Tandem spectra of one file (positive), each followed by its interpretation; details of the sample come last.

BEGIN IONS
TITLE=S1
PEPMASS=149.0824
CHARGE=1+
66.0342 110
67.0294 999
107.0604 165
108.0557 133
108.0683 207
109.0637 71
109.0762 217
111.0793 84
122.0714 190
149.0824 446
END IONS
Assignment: Composition C7H9N4+; not identified further. (p = 1.00). tR 7.0 min.
Peaks:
- 66.0342 C4H4N+ (loss of C3H5N3)
- 67.0294 C3H3N2+ (loss of C4H6N2)
- 107.0604 C6H7N2+ (loss of CH2N2)
- 108.0557 C5H6N3+ (loss of C2H3N)
- 108.0683 C6H8N2+•
- 109.0762 C6H9N2+ (loss of CN2)
- 122.0714 C6H8N3+ (loss of HCN)
- 149.0824 C7H9N4+ (precursor)

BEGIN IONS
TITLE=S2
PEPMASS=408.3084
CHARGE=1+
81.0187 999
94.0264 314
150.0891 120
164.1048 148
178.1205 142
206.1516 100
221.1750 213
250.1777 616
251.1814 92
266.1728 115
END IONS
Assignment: Unassigned. tR 7.0 min.

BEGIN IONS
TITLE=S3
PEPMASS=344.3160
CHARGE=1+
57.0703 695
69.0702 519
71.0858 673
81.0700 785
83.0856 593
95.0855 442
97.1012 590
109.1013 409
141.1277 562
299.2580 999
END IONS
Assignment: Likely formula C20H38O3 ([M+NH4]+, ion C20H42NO3+). (p = 0.97). tR 7.1 min.
Peaks:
- 57.0703 C4H9+
- 69.0702 C5H9+
- 71.0858 C5H11+
- 81.0700 C6H9+
- 83.0856 C6H11+
- 95.0855 C7H11+
- 97.1012 C7H13+
- 109.1013 C8H13+
- 141.1277 C9H17O+
- 299.2580 C18H35O3+ (loss of C2H7N)

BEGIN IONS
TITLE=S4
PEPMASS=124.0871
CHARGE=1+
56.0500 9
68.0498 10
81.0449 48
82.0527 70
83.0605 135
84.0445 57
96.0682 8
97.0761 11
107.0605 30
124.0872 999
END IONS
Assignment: Composition C6H10N3+; not identified further. (p = 1.00). tR 7.1 min.
Peaks:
- 56.0500 C3H6N+ (loss of C3H4N2)
- 68.0498 C4H6N+ (loss of C2H4N2)
- 81.0449 C4H5N2+ (loss of C2H5N)
- 83.0605 C4H7N2+ (loss of C2H3N)
- 97.0761 C5H9N2+ (loss of HCN)
- 107.0605 C6H7N2+ (loss of NH3)
- 124.0872 C6H10N3+ (precursor)

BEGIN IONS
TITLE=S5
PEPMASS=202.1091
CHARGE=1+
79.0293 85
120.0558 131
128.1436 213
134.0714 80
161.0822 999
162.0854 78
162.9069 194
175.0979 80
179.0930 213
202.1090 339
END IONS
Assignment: Composition C10H12N5+; not identified further. (p = 0.98). tR 7.1 min.
Peaks:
- 79.0293 C4H3N2+
- 120.0558 C6H6N3+ (loss of C4H6N2)
- 134.0714 C7H8N3+ (loss of C3H4N2)
- 161.0822 C8H9N4+ (loss of C2H3N)
- 175.0979 C9H11N4+ (loss of HCN)
- 202.1090 C10H12N5+ (precursor)

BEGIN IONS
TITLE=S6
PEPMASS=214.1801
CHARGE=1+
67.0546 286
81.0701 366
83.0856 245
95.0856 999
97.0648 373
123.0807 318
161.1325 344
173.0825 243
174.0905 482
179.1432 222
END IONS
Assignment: Likely formula C12H20O2 ([M+NH4]+, ion C12H24NO2+). (p = 0.90). tR 7.1 min.
Peaks:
- 67.0546 C5H7+
- 81.0701 C6H9+
- 83.0856 C6H11+
- 95.0856 C7H11+
- 97.0648 C6H9O+
- 161.1325 C12H17+ (loss of 2 H2O + NH3)
- 179.1432 C12H19O+ (loss of H2O + NH3)

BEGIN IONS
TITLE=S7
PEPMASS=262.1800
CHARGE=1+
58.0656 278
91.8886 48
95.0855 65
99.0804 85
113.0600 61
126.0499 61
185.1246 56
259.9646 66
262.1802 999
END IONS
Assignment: Composition C16H24NO2+; not identified further. (p = 0.97). tR 7.1 min.
Candidates, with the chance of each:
- 20% Axomadol, COc1cccc(C2(O)CC(O)CCC2CN(C)C)c1 as [M+H-H2O]+
- 3% (2,2,6,6-tetramethylpiperidin-4-yl) benzoate, CC1(C)CC(OC(=O)c2ccccc2)CC(C)(C)N1 as [M+H]+
- 77% not listed
Peaks:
- 58.0656 C3H8N+
- 95.0855 C7H11+
- 99.0804 C6H11O+
- 113.0600 C6H9O2+
- 262.1802 C16H24NO2+ (precursor)

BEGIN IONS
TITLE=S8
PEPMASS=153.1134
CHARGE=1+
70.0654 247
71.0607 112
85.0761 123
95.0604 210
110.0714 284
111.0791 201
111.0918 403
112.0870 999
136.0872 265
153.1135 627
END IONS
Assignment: Composition C7H13N4+; not identified further. (p = 1.00). tR 7.2 min.
Peaks:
- 70.0654 C4H8N+ (loss of C3H5N3)
- 71.0607 C3H7N2+ (loss of C4H6N2)
- 85.0761 C4H9N2+ (loss of C3H4N2)
- 95.0604 C5H7N2+ (loss of C2H6N2)
- 110.0714 C5H8N3+ (loss of C2H5N)
- 111.0918 C6H11N2+ (loss of CH2N2)
- 112.0870 C5H10N3+ (loss of C2H3N)
- 136.0872 C7H10N3+ (loss of NH3)
- 153.1135 C7H13N4+ (precursor)

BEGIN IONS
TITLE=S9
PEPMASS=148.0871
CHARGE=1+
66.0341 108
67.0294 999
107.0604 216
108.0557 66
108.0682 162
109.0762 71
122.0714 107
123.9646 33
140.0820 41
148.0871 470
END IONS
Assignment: Composition C8H10N3+; not identified further. (p = 1.00). tR 7.2 min.
Peaks:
- 66.0341 C4H4N+ (loss of C4H6N2)
- 67.0294 C3H3N2+ (loss of C5H7N)
- 107.0604 C6H7N2+ (loss of C2H3N)
- 108.0557 C5H6N3+ (loss of C3H4)
- 108.0682 C6H8N2+•
- 109.0762 C6H9N2+ (loss of C2HN)
- 122.0714 C6H8N3+ (loss of C2H2)
- 148.0871 C8H10N3+ (precursor)

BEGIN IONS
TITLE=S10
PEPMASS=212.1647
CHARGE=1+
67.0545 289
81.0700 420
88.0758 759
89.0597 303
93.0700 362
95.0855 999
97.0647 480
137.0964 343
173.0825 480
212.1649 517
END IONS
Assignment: Composition C12H22NO2+; not identified further. (p = 0.99). tR 7.2 min.
Peaks:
- 67.0545 C5H7+
- 81.0700 C6H9+
- 88.0758 C4H10NO+
- 93.0700 C7H9+
- 95.0855 C7H11+
- 97.0647 C6H9O+
- 137.0964 C9H13O+ (loss of C3H9NO)
- 212.1649 C12H22NO2+ (precursor)

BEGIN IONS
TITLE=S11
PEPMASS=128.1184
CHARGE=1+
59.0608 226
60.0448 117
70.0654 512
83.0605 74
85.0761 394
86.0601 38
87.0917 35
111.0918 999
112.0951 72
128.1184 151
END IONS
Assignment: Composition C6H14N3+; not identified further. (p = 1.00). tR 7.2 min.
Candidates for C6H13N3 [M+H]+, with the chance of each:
- 10% 2-(2-methyl-4,5-dihydroimidazol-1-yl)ethanamine, CC1=NCCN1CCN
- 90% not listed
Peaks:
- 59.0608 C2H7N2+ (loss of C4H7N)
- 70.0654 C4H8N+ (loss of C2H6N2)
- 83.0605 C4H7N2+ (loss of C2H7N)
- 85.0761 C4H9N2+ (loss of C2H5N)
- 111.0918 C6H11N2+ (loss of NH3)
- 128.1184 C6H14N3+ (precursor)

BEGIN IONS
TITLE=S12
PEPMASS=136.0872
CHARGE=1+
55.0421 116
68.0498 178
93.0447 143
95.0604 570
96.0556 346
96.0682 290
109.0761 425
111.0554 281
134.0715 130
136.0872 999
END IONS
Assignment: Composition C7H10N3+; not identified further. (p = 0.94). tR 7.2 min.
Peaks:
- 68.0498 C4H6N+ (loss of C3H4N2)
- 93.0447 C5H5N2+ (loss of C2H5N)
- 95.0604 C5H7N2+ (loss of C2H3N)
- 96.0556 C4H6N3+ (loss of C3H4)
- 109.0761 C6H9N2+ (loss of HCN)
- 136.0872 C7H10N3+ (precursor)

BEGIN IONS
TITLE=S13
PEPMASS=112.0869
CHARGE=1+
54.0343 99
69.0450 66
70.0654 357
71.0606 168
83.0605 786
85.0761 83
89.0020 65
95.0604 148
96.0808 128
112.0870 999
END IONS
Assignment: Likely formula C5H9N3 ([M+H]+, ion C5H10N3+). (p = 0.94). tR 7.3 min.
Peaks:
- 54.0343 C3H4N+ (loss of C2H6N2)
- 69.0450 C3H5N2+ (loss of C2H5N)
- 70.0654 C4H8N+ (loss of CH2N2)
- 71.0606 C3H7N2+ (loss of C2H3N)
- 83.0605 C4H7N2+ (loss of CH3N)
- 85.0761 C4H9N2+ (loss of HCN)
- 95.0604 C5H7N2+ (loss of NH3)
- 112.0870 C5H10N3+ (precursor)

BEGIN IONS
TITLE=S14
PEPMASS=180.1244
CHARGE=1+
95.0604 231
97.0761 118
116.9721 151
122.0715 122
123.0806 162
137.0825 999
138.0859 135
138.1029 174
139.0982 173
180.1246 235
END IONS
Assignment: Composition C8H14N5+; not identified further. (p = 0.99). tR 7.3 min.
Peaks:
- 95.0604 C5H7N2+ (loss of C3H7N3)
- 97.0761 C5H9N2+ (loss of C3H5N3)
- 122.0715 C6H8N3+ (loss of C2H6N2)
- 137.0825 C6H9N4+ (loss of C2H5N)
- 138.1029 C7H12N3+ (loss of CH2N2)
- 139.0982 C6H11N4+ (loss of C2H3N)
- 180.1246 C8H14N5+ (precursor)

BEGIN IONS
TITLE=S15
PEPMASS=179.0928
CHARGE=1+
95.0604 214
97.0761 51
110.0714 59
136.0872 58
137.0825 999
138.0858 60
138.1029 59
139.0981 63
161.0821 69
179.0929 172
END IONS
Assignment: Composition C8H11N4O+; not identified further. (p = 0.96). tR 7.3 min.
Peaks:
- 95.0604 C5H7N2+ (loss of C3H4N2O)
- 97.0761 C5H9N2+ (loss of C3H2N2O)
- 110.0714 C5H8N3+ (loss of C3H3NO)
- 136.0872 C7H10N3+ (loss of HNCO)
- 137.0825 C6H9N4+ (loss of C2H2O)
- 161.0821 C8H9N4+ (loss of H2O)
- 179.0929 C8H11N4O+ (precursor)

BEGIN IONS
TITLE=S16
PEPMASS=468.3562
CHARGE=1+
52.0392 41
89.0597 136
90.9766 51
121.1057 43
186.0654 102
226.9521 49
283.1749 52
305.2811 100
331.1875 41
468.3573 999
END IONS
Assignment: Not annotated. tR 7.3 min.

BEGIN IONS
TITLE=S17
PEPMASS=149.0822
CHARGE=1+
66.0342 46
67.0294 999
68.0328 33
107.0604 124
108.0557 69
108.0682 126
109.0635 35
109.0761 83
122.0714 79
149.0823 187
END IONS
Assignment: Composition C7H9N4+; not identified further. (p = 1.00). tR 7.4 min.
Peaks:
- 66.0342 C4H4N+ (loss of C3H5N3)
- 67.0294 C3H3N2+ (loss of C4H6N2)
- 107.0604 C6H7N2+ (loss of CH2N2)
- 108.0557 C5H6N3+ (loss of C2H3N)
- 108.0682 C6H8N2+•
- 109.0761 C6H9N2+ (loss of CN2)
- 122.0714 C6H8N3+ (loss of HCN)
- 149.0823 C7H9N4+ (precursor)

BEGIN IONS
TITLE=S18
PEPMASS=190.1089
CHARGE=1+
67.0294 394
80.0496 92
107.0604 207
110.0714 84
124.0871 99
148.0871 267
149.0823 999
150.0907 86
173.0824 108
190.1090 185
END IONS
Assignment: Composition C9H12N5+; not identified further. (p = 0.99). tR 7.4 min.
Peaks:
- 67.0294 C3H3N2+
- 80.0496 C5H6N+
- 107.0604 C6H7N2+ (loss of C3H5N3)
- 110.0714 C5H8N3+ (loss of C4H4N2)
- 124.0871 C6H10N3+ (loss of C3H2N2)
- 148.0871 C8H10N3+ (loss of CH2N2)
- 149.0823 C7H9N4+ (loss of C2H3N)
- 173.0824 C9H9N4+ (loss of NH3)
- 190.1090 C9H12N5+ (precursor)

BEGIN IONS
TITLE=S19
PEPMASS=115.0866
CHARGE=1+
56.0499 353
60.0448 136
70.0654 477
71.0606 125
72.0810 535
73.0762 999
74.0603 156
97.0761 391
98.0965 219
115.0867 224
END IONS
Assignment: Likely formula C5H10N2O ([M+H]+, ion C5H11N2O+). (p = 0.91). tR 7.4 min.
Peaks:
- 56.0499 C3H6N+ (loss of C2H5NO)
- 60.0448 C2H6NO+ (loss of C3H5N)
- 70.0654 C4H8N+ (loss of CH3NO)
- 71.0606 C3H7N2+ (loss of C2H4O)
- 72.0810 C4H10N+ (loss of HNCO)
- 73.0762 C3H9N2+ (loss of C2H2O)
- 74.0603 C3H8NO+ (loss of C2H3N)
- 97.0761 C5H9N2+ (loss of H2O)
- 115.0867 C5H11N2O+ (precursor)

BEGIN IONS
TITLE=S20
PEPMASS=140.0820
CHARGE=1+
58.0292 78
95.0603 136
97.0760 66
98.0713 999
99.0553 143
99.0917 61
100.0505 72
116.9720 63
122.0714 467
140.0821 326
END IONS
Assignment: Likely formula C6H9N3O ([M+H]+, ion C6H10N3O+). (p = 0.85). tR 7.4 min.
Peaks:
- 58.0292 C2H4NO+ (loss of C4H6N2)
- 95.0603 C5H7N2+ (loss of CH3NO)
- 97.0760 C5H9N2+ (loss of HNCO)
- 98.0713 C4H8N3+ (loss of C2H2O)
- 99.0553 C4H7N2O+ (loss of C2H3N)
- 100.0505 C3H6N3O+ (loss of C3H4)
- 122.0714 C6H8N3+ (loss of H2O)
- 140.0821 C6H10N3O+ (precursor)

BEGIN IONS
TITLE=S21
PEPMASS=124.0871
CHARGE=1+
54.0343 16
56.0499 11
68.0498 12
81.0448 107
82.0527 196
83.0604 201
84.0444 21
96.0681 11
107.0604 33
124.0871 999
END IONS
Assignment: Composition C6H10N3+; not identified further. (p = 1.00). tR 7.4 min.
Peaks:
- 54.0343 C3H4N+ (loss of C3H6N2)
- 56.0499 C3H6N+ (loss of C3H4N2)
- 68.0498 C4H6N+ (loss of C2H4N2)
- 81.0448 C4H5N2+ (loss of C2H5N)
- 83.0604 C4H7N2+ (loss of C2H3N)
- 107.0604 C6H7N2+ (loss of NH3)
- 124.0871 C6H10N3+ (precursor)

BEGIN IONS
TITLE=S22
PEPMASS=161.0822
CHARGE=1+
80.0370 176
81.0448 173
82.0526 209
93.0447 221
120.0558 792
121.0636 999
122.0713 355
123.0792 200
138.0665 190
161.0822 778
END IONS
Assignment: Composition C8H9N4+; not identified further. (p = 1.00). tR 7.5 min.
Peaks:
- 80.0370 C4H4N2+•
- 81.0448 C4H5N2+ (loss of C4H4N2)
- 93.0447 C5H5N2+ (loss of C3H4N2)
- 120.0558 C6H6N3+ (loss of C2H3N)
- 121.0636 C6H7N3+•
- 122.0713 C6H8N3+ (loss of C2HN)
- 161.0822 C8H9N4+ (precursor)

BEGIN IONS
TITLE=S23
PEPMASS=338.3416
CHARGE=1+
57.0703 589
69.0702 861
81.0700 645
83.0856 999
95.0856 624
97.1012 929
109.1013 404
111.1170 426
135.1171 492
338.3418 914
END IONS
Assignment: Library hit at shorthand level: FA 22:1 amide | C22H43NO | [M+H]+. tR 7.6 min.
Peaks:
- 57.0703 C4H9+
- 69.0702 C5H9+
- 81.0700 C6H9+
- 83.0856 C6H11+
- 95.0856 C7H11+
- 97.1012 C7H13+
- 109.1013 C8H13+
- 111.1170 C8H15+
- 135.1171 C10H15+
- 338.3418 C22H44NO+ (precursor)

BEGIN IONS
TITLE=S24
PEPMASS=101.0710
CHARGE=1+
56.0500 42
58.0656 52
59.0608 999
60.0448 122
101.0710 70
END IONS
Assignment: Likely formula C4H8N2O ([M+H]+, ion C4H9N2O+). (p = 0.80). tR 7.6 min.
Peaks:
- 56.0500 C3H6N+ (loss of CH3NO)
- 58.0656 C3H8N+ (loss of HNCO)
- 59.0608 C2H7N2+ (loss of C2H2O)
- 60.0448 C2H6NO+ (loss of C2H3N)
- 101.0710 C4H9N2O+ (precursor)

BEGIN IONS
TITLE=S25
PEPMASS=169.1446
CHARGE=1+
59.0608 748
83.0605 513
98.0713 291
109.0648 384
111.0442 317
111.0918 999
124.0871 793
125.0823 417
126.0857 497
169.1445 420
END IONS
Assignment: Likely formula C8H16N4 ([M+H]+, ion C8H17N4+). (p = 0.81). tR 7.6 min.
Peaks:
- 59.0608 C2H7N2+
- 83.0605 C4H7N2+ (loss of C4H10N2)
- 98.0713 C4H8N3+ (loss of C4H9N)
- 111.0918 C6H11N2+ (loss of C2H6N2)
- 124.0871 C6H10N3+ (loss of C2H7N)
- 125.0823 C5H9N4+ (loss of C3H8)
- 169.1445 C8H17N4+ (precursor)

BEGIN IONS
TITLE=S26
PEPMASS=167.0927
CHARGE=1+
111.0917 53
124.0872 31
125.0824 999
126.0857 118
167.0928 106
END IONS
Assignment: Likely formula C7H10N4O ([M+H]+, ion C7H11N4O+). Class: Organonitrogen compounds. (p = 0.95). tR 7.7 min.
Candidates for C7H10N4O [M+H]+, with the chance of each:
- 6% CC(=O)Nc1nc(C)nc(C)n1 (in silico)
- 5% CC(=O)Nc1nnc(C)c(C)n1 (in silico)
- 4% N-[6-(methylamino)pyrimidin-4-yl]acetamide, CNc1cc(NC(C)=O)ncn1
- 85% not listed
Peaks:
- 111.0917 C6H11N2+ (loss of CN2O)
- 125.0824 C5H9N4+ (loss of C2H2O)
- 167.0928 C7H11N4O+ (precursor)

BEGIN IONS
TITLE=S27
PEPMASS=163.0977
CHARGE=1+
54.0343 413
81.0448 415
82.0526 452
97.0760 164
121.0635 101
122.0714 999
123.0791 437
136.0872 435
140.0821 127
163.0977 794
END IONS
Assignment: Composition C8H11N4+; not identified further. (p = 1.00). tR 7.7 min.
Peaks:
- 54.0343 C3H4N+
- 81.0448 C4H5N2+ (loss of C4H6N2)
- 97.0760 C5H9N2+ (loss of C3H2N2)
- 121.0635 C6H7N3+•
- 122.0714 C6H8N3+ (loss of C2H3N)
- 123.0791 C6H9N3+•
- 136.0872 C7H10N3+ (loss of HCN)
- 163.0977 C8H11N4+ (precursor)

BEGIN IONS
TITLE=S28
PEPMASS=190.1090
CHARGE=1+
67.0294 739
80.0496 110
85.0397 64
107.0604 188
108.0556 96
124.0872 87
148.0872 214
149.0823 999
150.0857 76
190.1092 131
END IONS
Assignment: Composition C9H12N5+; not identified further. (p = 0.99). tR 7.7 min.
Peaks:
- 67.0294 C3H3N2+
- 80.0496 C5H6N+
- 107.0604 C6H7N2+ (loss of C3H5N3)
- 108.0556 C5H6N3+ (loss of C4H6N2)
- 124.0872 C6H10N3+ (loss of C3H2N2)
- 148.0872 C8H10N3+ (loss of CH2N2)
- 149.0823 C7H9N4+ (loss of C2H3N)
- 190.1092 C9H12N5+ (precursor)

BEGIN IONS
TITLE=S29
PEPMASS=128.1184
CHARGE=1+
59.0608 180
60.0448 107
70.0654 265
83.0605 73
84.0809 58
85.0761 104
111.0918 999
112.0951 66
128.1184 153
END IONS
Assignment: Composition C6H14N3+; not identified further. (p = 1.00). tR 7.8 min.
Candidates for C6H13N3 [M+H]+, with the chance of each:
- 10% 2-(2-methyl-4,5-dihydroimidazol-1-yl)ethanamine, CC1=NCCN1CCN
- 90% not listed
Peaks:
- 59.0608 C2H7N2+ (loss of C4H7N)
- 70.0654 C4H8N+ (loss of C2H6N2)
- 83.0605 C4H7N2+ (loss of C2H7N)
- 84.0809 C5H10N+ (loss of CH4N2)
- 85.0761 C4H9N2+ (loss of C2H5N)
- 111.0918 C6H11N2+ (loss of NH3)
- 128.1184 C6H14N3+ (precursor)

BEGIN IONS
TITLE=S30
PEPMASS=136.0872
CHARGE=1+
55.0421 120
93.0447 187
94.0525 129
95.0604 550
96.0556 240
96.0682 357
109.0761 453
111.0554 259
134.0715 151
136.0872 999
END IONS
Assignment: Composition C7H10N3+; not identified further. (p = 0.94). tR 7.8 min.
Peaks:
- 93.0447 C5H5N2+ (loss of C2H5N)
- 94.0525 C5H6N2+•
- 95.0604 C5H7N2+ (loss of C2H3N)
- 96.0556 C4H6N3+ (loss of C3H4)
- 109.0761 C6H9N2+ (loss of HCN)
- 136.0872 C7H10N3+ (precursor)

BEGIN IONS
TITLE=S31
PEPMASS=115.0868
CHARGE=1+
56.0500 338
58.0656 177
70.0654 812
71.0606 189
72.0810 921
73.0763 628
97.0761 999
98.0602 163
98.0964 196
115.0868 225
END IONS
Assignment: Likely formula C5H10N2O ([M+H]+, ion C5H11N2O+). (p = 0.91). tR 7.8 min.
Peaks:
- 56.0500 C3H6N+ (loss of C2H5NO)
- 58.0656 C3H8N+ (loss of C2H3NO)
- 70.0654 C4H8N+ (loss of CH3NO)
- 71.0606 C3H7N2+ (loss of C2H4O)
- 72.0810 C4H10N+ (loss of HNCO)
- 73.0763 C3H9N2+ (loss of C2H2O)
- 97.0761 C5H9N2+ (loss of H2O)
- 98.0602 C5H8NO+ (loss of NH3)
- 115.0868 C5H11N2O+ (precursor)

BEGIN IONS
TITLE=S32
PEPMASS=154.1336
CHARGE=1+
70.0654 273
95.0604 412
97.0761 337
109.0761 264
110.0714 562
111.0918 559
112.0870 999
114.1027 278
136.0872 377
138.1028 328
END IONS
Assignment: Composition C8H16N3+; not identified further. (p = 1.00). tR 7.8 min.
Peaks:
- 70.0654 C4H8N+ (loss of C4H8N2)
- 95.0604 C5H7N2+ (loss of C3H9N)
- 97.0761 C5H9N2+ (loss of C3H7N)
- 109.0761 C6H9N2+ (loss of C2H7N)
- 110.0714 C5H8N3+ (loss of C3H8)
- 111.0918 C6H11N2+ (loss of C2H5N)
- 112.0870 C5H10N3+ (loss of C3H6)
- 114.1027 C5H12N3+ (loss of C3H4)
- 138.1028 C7H12N3+ (loss of CH4)

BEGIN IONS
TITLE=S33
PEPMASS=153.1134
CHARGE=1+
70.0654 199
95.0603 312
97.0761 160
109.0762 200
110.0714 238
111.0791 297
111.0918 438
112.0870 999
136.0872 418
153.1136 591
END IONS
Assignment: Composition C7H13N4+; not identified further. (p = 0.99). tR 7.9 min.
Peaks:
- 70.0654 C4H8N+ (loss of C3H5N3)
- 95.0603 C5H7N2+ (loss of C2H6N2)
- 97.0761 C5H9N2+ (loss of C2H4N2)
- 109.0762 C6H9N2+ (loss of CH4N2)
- 110.0714 C5H8N3+ (loss of C2H5N)
- 111.0918 C6H11N2+ (loss of CH2N2)
- 112.0870 C5H10N3+ (loss of C2H3N)
- 136.0872 C7H10N3+ (loss of NH3)
- 153.1136 C7H13N4+ (precursor)

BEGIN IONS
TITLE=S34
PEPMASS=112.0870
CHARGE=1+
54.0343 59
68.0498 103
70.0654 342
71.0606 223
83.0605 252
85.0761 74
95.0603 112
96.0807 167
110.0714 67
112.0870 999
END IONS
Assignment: Composition C5H10N3+; not identified further. (p = 1.00). tR 7.9 min.
Peaks:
- 54.0343 C3H4N+ (loss of C2H6N2)
- 68.0498 C4H6N+ (loss of CH4N2)
- 70.0654 C4H8N+ (loss of CH2N2)
- 71.0606 C3H7N2+ (loss of C2H3N)
- 83.0605 C4H7N2+ (loss of CH3N)
- 85.0761 C4H9N2+ (loss of HCN)
- 95.0603 C5H7N2+ (loss of NH3)
- 112.0870 C5H10N3+ (precursor)

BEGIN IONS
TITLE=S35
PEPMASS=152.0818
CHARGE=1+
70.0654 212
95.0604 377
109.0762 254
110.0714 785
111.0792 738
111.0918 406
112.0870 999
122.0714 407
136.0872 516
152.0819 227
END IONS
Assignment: Composition C7H10N3O+; not identified further. (p = 1.00). tR 7.9 min.
Peaks:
- 70.0654 C4H8N+ (loss of C3H2N2O)
- 95.0604 C5H7N2+ (loss of C2H3NO)
- 109.0762 C6H9N2+ (loss of HNCO)
- 110.0714 C5H8N3+ (loss of C2H2O)
- 122.0714 C6H8N3+ (loss of CH2O)
- 152.0819 C7H10N3O+ (precursor)

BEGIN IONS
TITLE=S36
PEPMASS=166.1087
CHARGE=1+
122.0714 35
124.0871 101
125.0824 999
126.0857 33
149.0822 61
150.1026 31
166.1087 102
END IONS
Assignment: Composition C7H12N5+; not identified further. (p = 1.00). tR 8.0 min.
Peaks:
- 124.0871 C6H10N3+ (loss of CH2N2)
- 125.0824 C5H9N4+ (loss of C2H3N)
- 149.0822 C7H9N4+ (loss of NH3)
- 166.1087 C7H12N5+ (precursor)

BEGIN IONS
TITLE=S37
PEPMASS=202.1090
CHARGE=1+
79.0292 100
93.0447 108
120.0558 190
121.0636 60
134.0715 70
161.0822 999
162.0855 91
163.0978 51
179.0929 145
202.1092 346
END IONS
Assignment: Composition C10H12N5+; not identified further. (p = 0.99). tR 8.0 min.
Peaks:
- 79.0292 C4H3N2+
- 93.0447 C5H5N2+
- 120.0558 C6H6N3+ (loss of C4H6N2)
- 134.0715 C7H8N3+ (loss of C3H4N2)
- 161.0822 C8H9N4+ (loss of C2H3N)
- 163.0978 C8H11N4+ (loss of C2HN)
- 202.1092 C10H12N5+ (precursor)

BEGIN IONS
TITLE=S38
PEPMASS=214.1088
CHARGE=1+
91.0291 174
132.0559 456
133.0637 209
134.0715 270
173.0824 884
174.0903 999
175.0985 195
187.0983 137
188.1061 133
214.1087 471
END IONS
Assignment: Composition C11H12N5+; not identified further. (p = 0.96). tR 8.0 min.
Peaks:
- 91.0291 C5H3N2+
- 132.0559 C7H6N3+ (loss of C4H6N2)
- 133.0637 C7H7N3+•
- 134.0715 C7H8N3+ (loss of C4H4N2)
- 173.0824 C9H9N4+ (loss of C2H3N)
- 174.0903 C9H10N4+•
- 175.0985 C9H11N4+ (loss of C2HN)
- 187.0983 C10H11N4+ (loss of HCN)
- 188.1061 C10H12N4+•
- 214.1087 C11H12N5+ (precursor)
